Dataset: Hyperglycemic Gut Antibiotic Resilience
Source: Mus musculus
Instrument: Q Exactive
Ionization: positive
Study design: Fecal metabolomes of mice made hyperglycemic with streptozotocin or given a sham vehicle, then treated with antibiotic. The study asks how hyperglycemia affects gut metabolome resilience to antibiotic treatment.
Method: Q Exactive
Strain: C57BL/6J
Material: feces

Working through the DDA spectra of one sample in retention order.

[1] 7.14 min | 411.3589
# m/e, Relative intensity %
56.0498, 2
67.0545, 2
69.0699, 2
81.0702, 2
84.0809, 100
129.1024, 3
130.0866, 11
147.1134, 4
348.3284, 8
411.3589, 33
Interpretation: C24H47N2O3+; most likely C24H46N2O3 as [M+H]+. No structure assigned. Likely class: Carboxylic acids and derivatives.
Annotated peaks: 411.3589: C24H47N2O3+ (precursor); 147.1134: C6H15N2O2+; 130.0866: C6H12NO2+; 84.0809: C5H10N+

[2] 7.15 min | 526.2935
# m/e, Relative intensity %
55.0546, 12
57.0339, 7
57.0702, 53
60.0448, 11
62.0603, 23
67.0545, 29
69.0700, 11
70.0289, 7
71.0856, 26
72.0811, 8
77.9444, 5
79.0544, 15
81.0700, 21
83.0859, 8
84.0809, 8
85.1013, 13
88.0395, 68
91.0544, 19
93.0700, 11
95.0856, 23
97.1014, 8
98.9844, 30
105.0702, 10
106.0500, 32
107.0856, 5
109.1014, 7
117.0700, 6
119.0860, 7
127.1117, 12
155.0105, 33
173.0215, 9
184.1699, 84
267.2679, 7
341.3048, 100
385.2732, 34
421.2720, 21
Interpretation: lysophosphatidylethanolamine; LPE 22:6; C27H44NO7P; [M+H]+.
Annotated peaks: 421.2720: C21H42O6P+; 341.3048: C21H41O3+; 267.2679: C18H35O+; 184.1699: C11H22NO+; 173.0215: C3H10O6P+; 155.0105: C3H8O5P+; 127.1117: C8H15O+; 119.0860: C9H11+; 117.0700: C9H9+; 109.1014: C8H13+; 107.0856: C8H11+; 106.0500: C3H8NO3+; 105.0702: C8H9+; 98.9844: H4O4P+; 97.1014: C7H13+; 95.0856: C7H11+; 93.0700: C7H9+; 91.0544: C7H7+; 88.0395: C3H6NO2+; 85.1013: C6H13+; 84.0809: C5H10N+; 83.0859: C6H11+; 81.0700: C6H9+; 79.0544: C6H7+; 72.0811: C4H10N+; 71.0856: C5H11+; 70.0289: C3H4NO+; 69.0700: C5H9+; 67.0545: C5H7+; 62.0603: C2H8NO+; 60.0448: C2H6NO+; 57.0702: C4H9+; 57.0339: C3H5O+; 55.0546: C4H7+

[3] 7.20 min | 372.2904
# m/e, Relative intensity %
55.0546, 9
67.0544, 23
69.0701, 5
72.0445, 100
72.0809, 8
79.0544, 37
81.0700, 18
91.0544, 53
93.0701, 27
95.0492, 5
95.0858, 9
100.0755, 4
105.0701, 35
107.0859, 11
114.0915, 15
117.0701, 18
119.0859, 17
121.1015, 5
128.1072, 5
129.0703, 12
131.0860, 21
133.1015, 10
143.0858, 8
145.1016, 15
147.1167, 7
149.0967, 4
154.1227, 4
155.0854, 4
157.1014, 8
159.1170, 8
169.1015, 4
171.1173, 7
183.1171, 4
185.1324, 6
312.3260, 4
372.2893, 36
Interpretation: The ion is C24H38NO2+.
Annotated peaks: 372.2893: C24H38NO2+ (precursor); 185.1324: C14H17+; 171.1173: C13H15+; 169.1015: C13H13+; 159.1170: C12H15+; 157.1014: C12H13+; 155.0854: C12H11+; 154.1227: C9H16NO+; 149.0967: C10H13O+; 147.1167: C11H15+; 145.1016: C11H13+; 143.0858: C11H11+; 133.1015: C10H13+; 131.0860: C10H11+; 129.0703: C10H9+; 128.1072: C7H14NO+; 121.1015: C9H13+; 119.0859: C9H11+; 117.0701: C9H9+; 114.0915: C6H12NO+; 107.0859: C8H11+; 105.0701: C8H9+; 100.0755: C5H10NO+; 95.0858: C7H11+; 95.0492: C6H7O+; 93.0701: C7H9+; 91.0544: C7H7+; 81.0700: C6H9+; 79.0544: C6H7+; 72.0809: C4H10N+; 72.0445: C3H6NO+; 69.0701: C5H9+; 67.0544: C5H7+; 55.0546: C4H7+

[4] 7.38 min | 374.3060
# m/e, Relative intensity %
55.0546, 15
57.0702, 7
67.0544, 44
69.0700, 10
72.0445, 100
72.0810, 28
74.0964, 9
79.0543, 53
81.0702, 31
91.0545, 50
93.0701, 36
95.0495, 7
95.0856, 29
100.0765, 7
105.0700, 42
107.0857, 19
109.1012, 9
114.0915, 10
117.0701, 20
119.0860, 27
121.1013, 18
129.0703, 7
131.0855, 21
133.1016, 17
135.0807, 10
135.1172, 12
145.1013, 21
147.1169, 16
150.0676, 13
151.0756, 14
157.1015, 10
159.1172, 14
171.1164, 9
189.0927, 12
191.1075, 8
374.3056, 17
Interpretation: Best ion formula, uncertain: C24H40NO2+.
Annotated peaks: 374.3056: C24H40NO2+ (precursor); 191.1075: C12H15O2+; 171.1164: C13H15+; 159.1172: C12H15+; 157.1015: C12H13+; 151.0756: C9H11O2+; 150.0676: C9H10O2+•; 147.1169: C11H15+; 145.1013: C11H13+; 135.1172: C10H15+; 135.0807: C9H11O+; 133.1016: C10H13+; 131.0855: C10H11+; 129.0703: C10H9+; 121.1013: C9H13+; 119.0860: C9H11+; 117.0701: C9H9+; 114.0915: C6H12NO+; 109.1012: C8H13+; 107.0857: C8H11+; 105.0700: C8H9+; 100.0765: C5H10NO+; 95.0856: C7H11+; 95.0495: C6H7O+; 93.0701: C7H9+; 91.0545: C7H7+; 81.0702: C6H9+; 79.0543: C6H7+; 74.0964: C4H12N+; 72.0810: C4H10N+; 72.0445: C3H6NO+; 69.0700: C5H9+; 67.0544: C5H7+; 57.0702: C4H9+; 55.0546: C4H7+

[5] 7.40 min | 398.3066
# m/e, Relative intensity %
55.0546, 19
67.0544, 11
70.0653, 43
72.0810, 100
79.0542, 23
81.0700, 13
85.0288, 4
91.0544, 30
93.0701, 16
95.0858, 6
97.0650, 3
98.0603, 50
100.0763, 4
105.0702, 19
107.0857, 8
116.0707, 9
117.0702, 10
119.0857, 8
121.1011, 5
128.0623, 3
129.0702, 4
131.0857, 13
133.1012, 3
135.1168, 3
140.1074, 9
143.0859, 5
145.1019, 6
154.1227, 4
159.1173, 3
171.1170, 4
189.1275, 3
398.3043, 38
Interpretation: Formula only (level 4): ion C26H40NO2+; adduct uncertain.
Annotated peaks: 398.3043: C26H40NO2+ (precursor); 171.1170: C13H15+; 145.1019: C11H13+; 143.0859: C11H11+; 140.1074: C8H14NO+; 131.0857: C10H11+; 121.1011: C9H13+; 119.0857: C9H11+; 117.0702: C9H9+; 116.0707: C5H10NO2+; 107.0857: C8H11+; 105.0702: C8H9+; 98.0603: C5H8NO+; 95.0858: C7H11+; 93.0701: C7H9+; 91.0544: C7H7+; 81.0700: C6H9+; 79.0542: C6H7+; 72.0810: C4H10N+; 70.0653: C4H8N+; 67.0544: C5H7+; 55.0546: C4H7+

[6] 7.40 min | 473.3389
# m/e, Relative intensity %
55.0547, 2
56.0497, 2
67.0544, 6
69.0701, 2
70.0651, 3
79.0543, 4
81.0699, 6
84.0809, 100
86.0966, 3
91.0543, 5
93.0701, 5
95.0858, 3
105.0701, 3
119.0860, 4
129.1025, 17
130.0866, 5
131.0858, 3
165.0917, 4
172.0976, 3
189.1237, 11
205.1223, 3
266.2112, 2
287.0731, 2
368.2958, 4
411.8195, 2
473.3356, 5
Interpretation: C28H45N2O4+; most likely C28H44N2O4 as [M+H]+. No structure assigned. Likely class: Carboxylic acids and derivatives.
Annotated peaks: 473.3356: C28H45N2O4+ (precursor); 368.2958: C25H38NO+; 189.1237: C8H17N2O3+; 165.0917: C10H13O2+; 130.0866: C6H12NO2+; 129.1025: C6H13N2O+; 93.0701: C7H9+; 91.0543: C7H7+; 84.0809: C5H10N+; 81.0699: C6H9+; 79.0543: C6H7+; 67.0544: C5H7+

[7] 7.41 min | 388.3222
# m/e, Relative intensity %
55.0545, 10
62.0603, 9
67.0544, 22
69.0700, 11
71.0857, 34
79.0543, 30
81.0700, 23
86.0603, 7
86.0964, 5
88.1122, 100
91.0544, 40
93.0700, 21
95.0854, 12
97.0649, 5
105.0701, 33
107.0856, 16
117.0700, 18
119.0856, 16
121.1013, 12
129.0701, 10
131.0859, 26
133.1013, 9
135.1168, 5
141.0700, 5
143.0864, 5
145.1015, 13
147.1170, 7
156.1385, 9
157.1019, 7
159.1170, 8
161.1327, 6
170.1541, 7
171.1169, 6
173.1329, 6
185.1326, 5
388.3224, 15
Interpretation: Best ion formula, uncertain: C25H42NO2+.
Annotated peaks: 388.3224: C25H42NO2+ (precursor); 185.1326: C14H17+; 173.1329: C13H17+; 171.1169: C13H15+; 170.1541: C10H20NO+; 161.1327: C12H17+; 159.1170: C12H15+; 157.1019: C12H13+; 156.1385: C9H18NO+; 147.1170: C11H15+; 145.1015: C11H13+; 143.0864: C11H11+; 141.0700: C11H9+; 135.1168: C10H15+; 133.1013: C10H13+; 131.0859: C10H11+; 129.0701: C10H9+; 121.1013: C9H13+; 119.0856: C9H11+; 117.0700: C9H9+; 107.0856: C8H11+; 105.0701: C8H9+; 97.0649: C6H9O+; 95.0854: C7H11+; 93.0700: C7H9+; 91.0544: C7H7+; 88.1122: C5H14N+; 86.0964: C5H12N+; 86.0603: C4H8NO+; 81.0700: C6H9+; 79.0543: C6H7+; 71.0857: C5H11+; 69.0700: C5H9+; 67.0544: C5H7+; 62.0603: C2H8NO+; 55.0545: C4H7+

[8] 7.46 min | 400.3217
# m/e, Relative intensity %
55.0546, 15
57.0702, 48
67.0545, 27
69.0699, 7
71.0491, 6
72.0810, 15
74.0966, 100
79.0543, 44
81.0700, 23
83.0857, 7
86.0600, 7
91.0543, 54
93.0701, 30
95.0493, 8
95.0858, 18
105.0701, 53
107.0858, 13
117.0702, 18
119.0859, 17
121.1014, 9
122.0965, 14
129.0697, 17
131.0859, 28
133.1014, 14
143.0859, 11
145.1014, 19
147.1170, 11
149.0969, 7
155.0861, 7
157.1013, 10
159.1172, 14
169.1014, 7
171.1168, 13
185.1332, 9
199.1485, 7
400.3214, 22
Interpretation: Best ion formula, uncertain: C26H42NO2+.
Annotated peaks: 400.3214: C26H42NO2+ (precursor); 199.1485: C15H19+; 185.1332: C14H17+; 171.1168: C13H15+; 169.1014: C13H13+; 159.1172: C12H15+; 157.1013: C12H13+; 155.0861: C12H11+; 149.0969: C10H13O+; 147.1170: C11H15+; 145.1014: C11H13+; 143.0859: C11H11+; 133.1014: C10H13+; 131.0859: C10H11+; 129.0697: C10H9+; 122.0965: C8H12N+; 121.1014: C9H13+; 119.0859: C9H11+; 117.0702: C9H9+; 107.0858: C8H11+; 105.0701: C8H9+; 95.0858: C7H11+; 95.0493: C6H7O+; 93.0701: C7H9+; 91.0543: C7H7+; 86.0600: C4H8NO+; 83.0857: C6H11+; 81.0700: C6H9+; 79.0543: C6H7+; 74.0966: C4H12N+; 72.0810: C4H10N+; 71.0491: C4H7O+; 69.0699: C5H9+; 67.0545: C5H7+; 57.0702: C4H9+; 55.0546: C4H7+

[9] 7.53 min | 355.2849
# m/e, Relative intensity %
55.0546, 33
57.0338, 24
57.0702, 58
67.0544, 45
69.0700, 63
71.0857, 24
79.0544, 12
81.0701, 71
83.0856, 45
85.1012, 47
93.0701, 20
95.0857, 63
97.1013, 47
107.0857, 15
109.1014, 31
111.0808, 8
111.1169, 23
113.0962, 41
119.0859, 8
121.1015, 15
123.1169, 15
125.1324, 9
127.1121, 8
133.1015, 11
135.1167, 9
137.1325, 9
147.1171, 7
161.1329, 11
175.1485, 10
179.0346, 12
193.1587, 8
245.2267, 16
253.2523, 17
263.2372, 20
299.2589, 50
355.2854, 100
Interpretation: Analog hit: MG 16:1 | [M+H-H2O]+ | delta +44.0262 | +C2H4O. 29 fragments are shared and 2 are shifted. Ion formula C21H39O4+. The scaffold is a hypothesis.
Annotated peaks: 355.2854: C21H39O4+ (precursor); 263.2372: C18H31O+ (C3H8O3 lost); 193.1587: C13H21O+; 137.1325: C10H17+; 135.1167: C10H15+; 127.1121: C8H15O+; 125.1324: C9H17+; 123.1169: C9H15+; 121.1015: C9H13+; 119.0859: C9H11+; 113.0962: C7H13O+; 111.1169: C8H15+; 111.0808: C7H11O+; 109.1014: C8H13+; 107.0857: C8H11+; 97.1013: C7H13+; 95.0857: C7H11+; 93.0701: C7H9+; 85.1012: C6H13+; 83.0856: C6H11+; 81.0701: C6H9+; 79.0544: C6H7+; 71.0857: C5H11+; 69.0700: C5H9+; 67.0544: C5H7+; 57.0702: C4H9+; 57.0338: C3H5O+; 55.0546: C4H7+

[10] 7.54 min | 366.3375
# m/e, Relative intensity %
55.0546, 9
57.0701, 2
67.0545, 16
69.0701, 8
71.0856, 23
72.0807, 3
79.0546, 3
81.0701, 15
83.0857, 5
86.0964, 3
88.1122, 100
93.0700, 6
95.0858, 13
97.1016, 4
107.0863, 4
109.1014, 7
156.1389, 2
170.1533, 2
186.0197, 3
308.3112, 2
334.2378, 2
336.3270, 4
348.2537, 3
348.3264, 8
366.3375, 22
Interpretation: The ion is C23H44NO2+.
Annotated peaks: 366.3375: C23H44NO2+ (precursor); 348.3264: C23H42NO+ (H2O lost); 109.1014: C8H13+; 95.0858: C7H11+; 93.0700: C7H9+; 88.1122: C5H14N+; 83.0857: C6H11+; 81.0701: C6H9+; 71.0856: C5H11+; 69.0701: C5H9+; 67.0545: C5H7+; 55.0546: C4H7+

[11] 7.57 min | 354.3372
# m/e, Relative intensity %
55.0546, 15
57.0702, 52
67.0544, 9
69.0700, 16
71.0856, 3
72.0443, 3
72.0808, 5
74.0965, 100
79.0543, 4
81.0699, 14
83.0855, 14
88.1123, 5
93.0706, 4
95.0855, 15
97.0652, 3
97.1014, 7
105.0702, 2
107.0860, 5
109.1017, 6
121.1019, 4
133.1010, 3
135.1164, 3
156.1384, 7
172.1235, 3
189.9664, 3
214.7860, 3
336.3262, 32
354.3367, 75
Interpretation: C22H44NO2+; most likely C22H43NO2 as [M+H]+. No structure assigned.
Annotated peaks: 354.3367: C22H44NO2+ (precursor); 336.3262: C22H42NO+ (H2O lost); 156.1384: C9H18NO+; 121.1019: C9H13+; 109.1017: C8H13+; 107.0860: C8H11+; 97.1014: C7H13+; 95.0855: C7H11+; 88.1123: C5H14N+; 83.0855: C6H11+; 81.0699: C6H9+; 74.0965: C4H12N+; 72.0808: C4H10N+; 69.0700: C5H9+; 67.0544: C5H7+; 57.0702: C4H9+; 55.0546: C4H7+

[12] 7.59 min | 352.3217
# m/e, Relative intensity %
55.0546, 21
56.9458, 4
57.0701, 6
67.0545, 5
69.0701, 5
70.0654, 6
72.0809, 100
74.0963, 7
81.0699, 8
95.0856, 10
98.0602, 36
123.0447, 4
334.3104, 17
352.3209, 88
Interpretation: The ion is C22H42NO2+.
Annotated peaks: 352.3209: C22H42NO2+ (precursor); 334.3104: C22H40NO+ (H2O lost); 98.0602: C5H8NO+; 95.0856: C7H11+; 81.0699: C6H9+; 74.0963: C4H12N+; 72.0809: C4H10N+; 70.0654: C4H8N+; 69.0701: C5H9+; 67.0545: C5H7+; 57.0701: C4H9+; 55.0546: C4H7+

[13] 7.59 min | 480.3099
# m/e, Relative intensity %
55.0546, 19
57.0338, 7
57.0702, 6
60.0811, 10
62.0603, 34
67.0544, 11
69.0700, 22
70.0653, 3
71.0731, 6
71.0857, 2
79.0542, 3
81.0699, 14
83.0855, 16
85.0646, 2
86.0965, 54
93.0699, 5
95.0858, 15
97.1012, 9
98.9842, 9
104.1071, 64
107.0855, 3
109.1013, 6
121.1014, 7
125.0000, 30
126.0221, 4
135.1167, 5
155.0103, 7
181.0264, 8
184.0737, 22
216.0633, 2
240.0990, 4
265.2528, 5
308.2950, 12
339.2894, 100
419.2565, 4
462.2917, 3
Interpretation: The ion is C23H47NO7P+. Likely class: Glycerophospholipids.
Annotated peaks: 419.2565: C21H40O6P+ (C2H7NO lost); 339.2894: C21H39O3+; 308.2950: C20H38NO+; 265.2528: C18H33O+; 240.0990: C8H19NO5P+; 184.0737: C5H15NO4P+; 181.0264: C5H10O5P+; 155.0103: C3H8O5P+; 135.1167: C10H15+; 125.0000: C2H6O4P+; 121.1014: C9H13+; 109.1013: C8H13+; 104.1071: C5H14NO+; 98.9842: H4O4P+; 97.1012: C7H13+; 95.0858: C7H11+; 93.0699: C7H9+; 86.0965: C5H12N+; 83.0855: C6H11+; 81.0699: C6H9+; 69.0700: C5H9+; 67.0544: C5H7+; 62.0603: C2H8NO+; 60.0811: C3H10N+; 57.0702: C4H9+; 57.0338: C3H5O+; 55.0546: C4H7+

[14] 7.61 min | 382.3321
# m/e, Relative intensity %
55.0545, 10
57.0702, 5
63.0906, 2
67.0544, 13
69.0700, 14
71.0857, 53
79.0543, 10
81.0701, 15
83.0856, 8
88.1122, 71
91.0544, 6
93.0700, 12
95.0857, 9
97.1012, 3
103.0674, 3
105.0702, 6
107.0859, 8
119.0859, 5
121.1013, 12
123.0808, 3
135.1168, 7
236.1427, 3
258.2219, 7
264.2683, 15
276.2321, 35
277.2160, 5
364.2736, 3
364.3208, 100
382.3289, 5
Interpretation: C23H44NO3+; most likely C23H43NO3 as [M+H]+. No structure assigned.
Annotated peaks: 382.3289: C23H44NO3+ (precursor); 364.3208: C23H42NO2+ (H2O lost); 264.2683: C18H34N+; 135.1168: C10H15+; 121.1013: C9H13+; 119.0859: C9H11+; 107.0859: C8H11+; 105.0702: C8H9+; 95.0857: C7H11+; 93.0700: C7H9+; 91.0544: C7H7+; 88.1122: C5H14N+; 83.0856: C6H11+; 81.0701: C6H9+; 79.0543: C6H7+; 71.0857: C5H11+; 69.0700: C5H9+; 67.0544: C5H7+; 57.0702: C4H9+; 55.0545: C4H7+

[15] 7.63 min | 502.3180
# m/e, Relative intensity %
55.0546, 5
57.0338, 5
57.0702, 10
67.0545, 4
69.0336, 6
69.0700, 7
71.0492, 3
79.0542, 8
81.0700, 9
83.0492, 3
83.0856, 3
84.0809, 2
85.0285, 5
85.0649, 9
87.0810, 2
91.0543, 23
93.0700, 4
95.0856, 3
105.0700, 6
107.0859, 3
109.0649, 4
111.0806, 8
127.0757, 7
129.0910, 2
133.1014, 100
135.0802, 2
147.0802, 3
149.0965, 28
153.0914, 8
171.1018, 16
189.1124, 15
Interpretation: The ion is C29H44NO6+. Likely class: Benzene and substituted derivatives.
Annotated peaks: 189.1124: C9H17O4+; 171.1018: C9H15O3+; 153.0914: C9H13O2+; 149.0965: C10H13O+; 133.1014: C10H13+; 127.0757: C7H11O2+; 111.0806: C7H11O+; 105.0700: C8H9+; 91.0543: C7H7+; 85.0649: C5H9O+; 85.0285: C4H5O2+; 81.0700: C6H9+; 79.0542: C6H7+; 69.0700: C5H9+; 69.0336: C4H5O+; 67.0545: C5H7+; 57.0702: C4H9+; 57.0338: C3H5O+; 55.0546: C4H7+

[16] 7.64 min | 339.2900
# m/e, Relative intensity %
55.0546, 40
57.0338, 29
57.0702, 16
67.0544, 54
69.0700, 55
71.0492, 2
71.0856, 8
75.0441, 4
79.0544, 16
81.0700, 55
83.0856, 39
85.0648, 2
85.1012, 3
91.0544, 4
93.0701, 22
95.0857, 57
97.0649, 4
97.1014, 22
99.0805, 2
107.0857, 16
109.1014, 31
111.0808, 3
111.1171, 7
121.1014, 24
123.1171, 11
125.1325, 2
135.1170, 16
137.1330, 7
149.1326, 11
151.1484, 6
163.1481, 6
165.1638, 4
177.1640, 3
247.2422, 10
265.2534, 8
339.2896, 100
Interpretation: The ion is C21H39O3+. Likely class: Glycerolipids. May be an in-source fragment.
Annotated peaks: 339.2896: C21H39O3+ (precursor); 265.2534: C18H33O+ (C3H6O2 lost); 247.2422: C18H31+ (C3H8O3 lost); 177.1640: C13H21+; 165.1638: C12H21+; 163.1481: C12H19+; 151.1484: C11H19+; 149.1326: C11H17+; 137.1330: C10H17+; 135.1170: C10H15+; 123.1171: C9H15+; 121.1014: C9H13+; 111.1171: C8H15+; 111.0808: C7H11O+; 109.1014: C8H13+; 107.0857: C8H11+; 99.0805: C6H11O+; 97.1014: C7H13+; 97.0649: C6H9O+; 95.0857: C7H11+; 93.0701: C7H9+; 91.0544: C7H7+; 85.1012: C6H13+; 83.0856: C6H11+; 81.0700: C6H9+; 79.0544: C6H7+; 75.0441: C3H7O2+; 71.0856: C5H11+; 69.0700: C5H9+; 67.0544: C5H7+; 57.0702: C4H9+; 57.0338: C3H5O+; 55.0546: C4H7+

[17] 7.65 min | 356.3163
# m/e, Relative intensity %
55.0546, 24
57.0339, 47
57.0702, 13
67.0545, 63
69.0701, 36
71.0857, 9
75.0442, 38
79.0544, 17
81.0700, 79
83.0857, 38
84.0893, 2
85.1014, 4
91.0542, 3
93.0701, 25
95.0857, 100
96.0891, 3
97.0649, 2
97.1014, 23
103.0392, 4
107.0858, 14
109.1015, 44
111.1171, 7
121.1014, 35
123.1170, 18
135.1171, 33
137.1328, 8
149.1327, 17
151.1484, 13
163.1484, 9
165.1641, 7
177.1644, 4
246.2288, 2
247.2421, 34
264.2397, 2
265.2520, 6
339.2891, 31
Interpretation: The ion is C21H42NO3+.
Annotated peaks: 339.2891: C21H39O3+ (NH3 lost); 247.2421: C18H31+; 177.1644: C13H21+; 165.1641: C12H21+; 163.1484: C12H19+; 151.1484: C11H19+; 149.1327: C11H17+; 137.1328: C10H17+; 135.1171: C10H15+; 123.1170: C9H15+; 121.1014: C9H13+; 111.1171: C8H15+; 109.1015: C8H13+; 107.0858: C8H11+; 97.1014: C7H13+; 95.0857: C7H11+; 93.0701: C7H9+; 85.1014: C6H13+; 83.0857: C6H11+; 81.0700: C6H9+; 79.0544: C6H7+; 75.0442: C3H7O2+; 71.0857: C5H11+; 69.0701: C5H9+; 67.0545: C5H7+; 57.0702: C4H9+; 57.0339: C3H5O+; 55.0546: C4H7+

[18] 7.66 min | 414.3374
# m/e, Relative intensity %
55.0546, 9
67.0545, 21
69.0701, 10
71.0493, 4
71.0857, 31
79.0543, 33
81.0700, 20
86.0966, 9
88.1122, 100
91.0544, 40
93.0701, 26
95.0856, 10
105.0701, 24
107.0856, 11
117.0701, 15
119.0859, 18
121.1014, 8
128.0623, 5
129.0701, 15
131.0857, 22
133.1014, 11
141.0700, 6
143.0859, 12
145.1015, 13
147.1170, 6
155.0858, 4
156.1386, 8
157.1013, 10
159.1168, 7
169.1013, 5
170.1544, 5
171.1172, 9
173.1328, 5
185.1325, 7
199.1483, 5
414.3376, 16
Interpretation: The ion is C27H44NO2+.
Annotated peaks: 414.3376: C27H44NO2+ (precursor); 199.1483: C15H19+; 185.1325: C14H17+; 173.1328: C13H17+; 171.1172: C13H15+; 170.1544: C10H20NO+; 169.1013: C13H13+; 159.1168: C12H15+; 157.1013: C12H13+; 156.1386: C9H18NO+; 147.1170: C11H15+; 145.1015: C11H13+; 143.0859: C11H11+; 141.0700: C11H9+; 133.1014: C10H13+; 131.0857: C10H11+; 129.0701: C10H9+; 121.1014: C9H13+; 119.0859: C9H11+; 117.0701: C9H9+; 107.0856: C8H11+; 105.0701: C8H9+; 95.0856: C7H11+; 93.0701: C7H9+; 91.0544: C7H7+; 88.1122: C5H14N+; 86.0966: C5H12N+; 81.0700: C6H9+; 79.0543: C6H7+; 71.0857: C5H11+; 71.0493: C4H7O+; 69.0701: C5H9+; 67.0545: C5H7+; 55.0546: C4H7+
